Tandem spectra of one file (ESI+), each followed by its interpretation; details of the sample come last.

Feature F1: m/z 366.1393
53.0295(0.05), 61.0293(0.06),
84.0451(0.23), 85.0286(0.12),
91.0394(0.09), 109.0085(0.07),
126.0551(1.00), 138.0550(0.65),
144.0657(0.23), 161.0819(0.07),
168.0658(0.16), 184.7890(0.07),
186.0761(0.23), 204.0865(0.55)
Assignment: [M+H-H2O]+ of C14H25NO11: Gal.beta.1-4GlcNAc, CC(=O)NC1C(O)OC(CO)C(OC2OC(CO)C(O)C(O)C2O)C1O, or an isomer much like it. Confidence 0.98. Retention 0.2 min.
Structure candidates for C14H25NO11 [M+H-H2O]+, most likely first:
- Glycan Lacto-N-biose, CC(=O)NC1C(O)OC(CO)C(O)C1OC1OC(CO)C(O)C(O)C1O: 6%
- Gal.beta.1-4GlcNAc, CC(=O)NC1C(O)OC(CO)C(OC2OC(CO)C(O)C(O)C2O)C1O: 4%
- not listed: 90%

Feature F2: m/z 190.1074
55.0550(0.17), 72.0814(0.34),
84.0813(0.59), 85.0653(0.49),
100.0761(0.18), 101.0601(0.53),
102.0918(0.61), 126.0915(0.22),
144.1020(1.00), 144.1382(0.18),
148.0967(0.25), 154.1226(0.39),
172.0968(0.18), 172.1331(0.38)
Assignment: The ion is C8H16NO4+. Confidence 1.00. Retention 0.4 min.

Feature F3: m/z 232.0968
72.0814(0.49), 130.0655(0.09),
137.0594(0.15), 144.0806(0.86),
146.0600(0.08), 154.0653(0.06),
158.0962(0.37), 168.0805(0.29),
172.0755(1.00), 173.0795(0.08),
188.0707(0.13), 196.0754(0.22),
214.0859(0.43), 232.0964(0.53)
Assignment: The ion is C13H14NO3+. Confidence 0.99. Retention 1.0 min.
Structure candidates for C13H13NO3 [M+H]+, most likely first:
- 2-(1,3,4,9-tetrahydropyrano[3,4-b]indol-1-yl)acetic acid, O=C(O)CC1OCCc2c1[nH]c1ccccc21: 41%
- 1,3,4,9-tetrahydropyrano[3,4-b]indol-1-yl acetate, CC(=O)OC1OCCc2c1[nH]c1ccccc21: 12%
- 5-(1H-indol-3-yl)-2-oxopentanoic acid, O=C(O)C(=O)CCCc1c[nH]c2ccccc12: 4%
- not listed: 43%

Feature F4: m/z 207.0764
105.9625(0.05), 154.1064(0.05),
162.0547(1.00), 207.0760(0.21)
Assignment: Likely formula C10H10N2O3 ([M+H]+, ion C10H11N2O3+). Confidence 0.91. Retention 1.4 min.

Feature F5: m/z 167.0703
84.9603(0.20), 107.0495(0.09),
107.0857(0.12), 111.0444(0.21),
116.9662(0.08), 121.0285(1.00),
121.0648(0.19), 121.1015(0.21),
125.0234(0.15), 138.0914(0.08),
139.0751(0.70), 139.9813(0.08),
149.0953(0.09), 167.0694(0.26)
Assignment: The ion is C9H11O3+. Confidence 0.99. Retention 1.6 min.

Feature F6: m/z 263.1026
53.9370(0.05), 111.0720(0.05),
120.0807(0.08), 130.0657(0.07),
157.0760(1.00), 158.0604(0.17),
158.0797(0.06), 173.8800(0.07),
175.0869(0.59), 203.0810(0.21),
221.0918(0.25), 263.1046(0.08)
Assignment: Likely formula C13H14N2O4 ([M+H]+, ion C13H15N2O4+). Confidence 0.97. Retention 1.9 min.
Structure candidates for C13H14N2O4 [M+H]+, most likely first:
- CC(=O)N1C(C(=O)O)CC2(O)c3ccccc3NC12: 40%
- 2-acetamido-3-(2-oxo-1,3-dihydroindol-3-yl)propanoic acid, CC(=O)NC(CC1C(=O)Nc2ccccc21)C(=O)O: 16%
- not listed: 44%

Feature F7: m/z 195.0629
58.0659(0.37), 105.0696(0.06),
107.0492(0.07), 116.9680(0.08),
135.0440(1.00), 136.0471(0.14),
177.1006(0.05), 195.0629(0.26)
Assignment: The ion is C8H12NaO4+. This ion alone may not settle the call. Confidence 0.91. Retention 2.1 min.

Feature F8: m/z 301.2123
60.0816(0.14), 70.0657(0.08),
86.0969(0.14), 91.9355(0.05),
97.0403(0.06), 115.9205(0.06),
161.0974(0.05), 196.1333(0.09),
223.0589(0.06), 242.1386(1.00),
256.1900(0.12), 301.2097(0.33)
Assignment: The ion is C15H29N2O4+. Confidence 0.95. Retention 2.7 min.

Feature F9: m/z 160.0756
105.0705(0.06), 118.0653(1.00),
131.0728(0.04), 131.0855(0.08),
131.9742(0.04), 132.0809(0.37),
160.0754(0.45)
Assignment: The ion is C10H10NO+. May be an in-source fragment. Confidence 1.00. Retention 2.8 min.

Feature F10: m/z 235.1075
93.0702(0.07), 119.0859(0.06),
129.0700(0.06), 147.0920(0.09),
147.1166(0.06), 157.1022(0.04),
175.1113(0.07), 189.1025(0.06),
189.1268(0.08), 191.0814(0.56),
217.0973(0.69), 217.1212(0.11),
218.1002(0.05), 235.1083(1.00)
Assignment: Likely formula C12H14N2O3 ([M+H]+, ion C12H15N2O3+). Confidence 0.94. Retention 2.9 min.
Structure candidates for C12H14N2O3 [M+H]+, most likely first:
- 4-(2-hydroxyethyl)-6,7-dimethyl-1H-quinoxaline-2,3-dione, Cc1cc2[nH]c(=O)c(=O)n(CCO)c2cc1C: 29%
- not listed: 71%

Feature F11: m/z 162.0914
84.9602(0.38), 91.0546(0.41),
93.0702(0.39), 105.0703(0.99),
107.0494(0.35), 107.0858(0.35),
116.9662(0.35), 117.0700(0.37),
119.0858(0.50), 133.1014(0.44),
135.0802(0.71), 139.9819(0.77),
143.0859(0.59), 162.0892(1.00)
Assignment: The ion is C10H12NO+. Confidence 0.94. Retention 3.3 min.

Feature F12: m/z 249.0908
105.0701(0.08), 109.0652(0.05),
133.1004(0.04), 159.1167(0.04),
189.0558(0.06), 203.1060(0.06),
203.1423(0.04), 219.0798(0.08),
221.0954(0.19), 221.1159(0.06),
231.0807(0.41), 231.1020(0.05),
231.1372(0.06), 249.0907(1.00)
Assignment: The ion is C17H13O2+. Confidence 0.97. Retention 3.3 min.

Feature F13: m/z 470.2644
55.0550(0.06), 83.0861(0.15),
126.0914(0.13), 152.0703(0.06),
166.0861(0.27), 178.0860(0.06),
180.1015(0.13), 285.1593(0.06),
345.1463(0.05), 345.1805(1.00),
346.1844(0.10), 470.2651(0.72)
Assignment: The ion is C26H36N3O5+. May be an in-source fragment. Confidence 0.91. Retention 3.6 min.

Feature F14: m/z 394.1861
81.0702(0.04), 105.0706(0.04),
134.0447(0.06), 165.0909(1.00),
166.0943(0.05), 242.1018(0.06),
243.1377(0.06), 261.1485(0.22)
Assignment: The ion is C20H28NO7+. Likely class: Carboxylic acids and derivatives. Confidence 0.99. Retention 3.8 min.

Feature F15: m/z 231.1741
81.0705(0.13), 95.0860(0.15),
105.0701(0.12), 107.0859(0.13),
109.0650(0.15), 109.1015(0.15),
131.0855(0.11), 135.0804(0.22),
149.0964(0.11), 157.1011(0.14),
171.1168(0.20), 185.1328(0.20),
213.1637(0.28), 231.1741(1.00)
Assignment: The ion is C16H23O+. Confidence 1.00. Retention 3.9 min.

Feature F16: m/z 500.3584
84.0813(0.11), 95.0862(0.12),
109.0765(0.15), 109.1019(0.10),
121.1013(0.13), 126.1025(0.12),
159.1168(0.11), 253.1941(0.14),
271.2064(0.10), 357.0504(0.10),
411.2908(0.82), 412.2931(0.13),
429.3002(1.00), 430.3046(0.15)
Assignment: Likely formula C27H46O7 ([M+NH4]+, ion C27H50NO7+). Likely class: Steroids and steroid derivatives. Confidence 0.92. Retention 4.1 min.

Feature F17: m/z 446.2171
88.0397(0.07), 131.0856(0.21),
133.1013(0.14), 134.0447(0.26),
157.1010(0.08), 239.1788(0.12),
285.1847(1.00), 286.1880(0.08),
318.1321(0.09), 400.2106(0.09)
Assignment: Likely formula C24H31NO7 ([M+H]+, ion C24H32NO7+). Confidence 0.91. Retention 4.5 min.

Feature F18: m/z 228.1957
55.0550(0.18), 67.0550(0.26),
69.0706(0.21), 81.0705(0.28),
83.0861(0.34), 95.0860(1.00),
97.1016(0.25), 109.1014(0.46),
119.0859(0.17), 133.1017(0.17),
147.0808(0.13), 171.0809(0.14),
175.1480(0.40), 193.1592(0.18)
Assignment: The ion is C13H26NO2+. Likely class: Fatty Acyls. Confidence 1.00. Retention 4.7 min.

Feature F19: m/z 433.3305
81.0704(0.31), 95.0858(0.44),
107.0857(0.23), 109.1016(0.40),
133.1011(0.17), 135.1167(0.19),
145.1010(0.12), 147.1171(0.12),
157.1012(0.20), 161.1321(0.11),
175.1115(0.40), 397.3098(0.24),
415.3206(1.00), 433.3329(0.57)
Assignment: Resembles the [M+H-H2O]+ spectrum of ChenoDeoxyCholic acid (CC(CCC(=O)O)C1CCC2C3C(O)CC4CC(O)CCC4(C)C3CCC12C, m/z 375.2894); the precursor differs by +C3H6O. Ion formula C27H45O4+. The scaffold is a hypothesis. Retention 5.0 min.

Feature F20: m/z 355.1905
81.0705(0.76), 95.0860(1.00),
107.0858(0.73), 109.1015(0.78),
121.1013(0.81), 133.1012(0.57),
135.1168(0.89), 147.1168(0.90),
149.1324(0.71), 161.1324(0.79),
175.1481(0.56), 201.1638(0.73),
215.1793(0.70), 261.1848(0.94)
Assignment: Level 4: C22H27O4+. Retention 5.3 min.

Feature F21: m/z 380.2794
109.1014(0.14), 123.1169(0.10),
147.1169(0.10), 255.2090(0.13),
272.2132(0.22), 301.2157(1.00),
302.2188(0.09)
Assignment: The ion is C22H38NO4+. Confidence 0.97. Retention 6.3 min.

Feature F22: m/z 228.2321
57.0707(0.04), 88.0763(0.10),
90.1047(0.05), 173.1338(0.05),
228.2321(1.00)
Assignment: Likely formula C14H29NO ([M+H]+, ion C14H30NO+). Confidence 0.95. Retention 6.8 min.
Structure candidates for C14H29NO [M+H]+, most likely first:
- Tetradecanamide, CCCCCCCCCCCCCC(N)=O: 47%
- 4-decylmorpholine, CCCCCCCCCCN1CCOCC1: 7%
- CC(=O)NCCCCCCCCCC(C)C (in silico): 4%
- N-dodecylacetamide, CCCCCCCCCCCCNC(C)=O: 3%
- not listed: 39%

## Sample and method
Species: Rattus norvegicus
Mass spectrometer: Q Exactive
Sample metadata: latitude and longitude as deposited: 42.06 N, 87.67 W; strain: Sprague Dawley; time: time point 2; material: feces; extract: methanol-water methanol-water (1:1); treatment: prebiotic diet (GOS and polydextrose); method: C18 reverse phase, positive mode, Q Exactive
Dataset: ONR Primary - Stool and Plasma
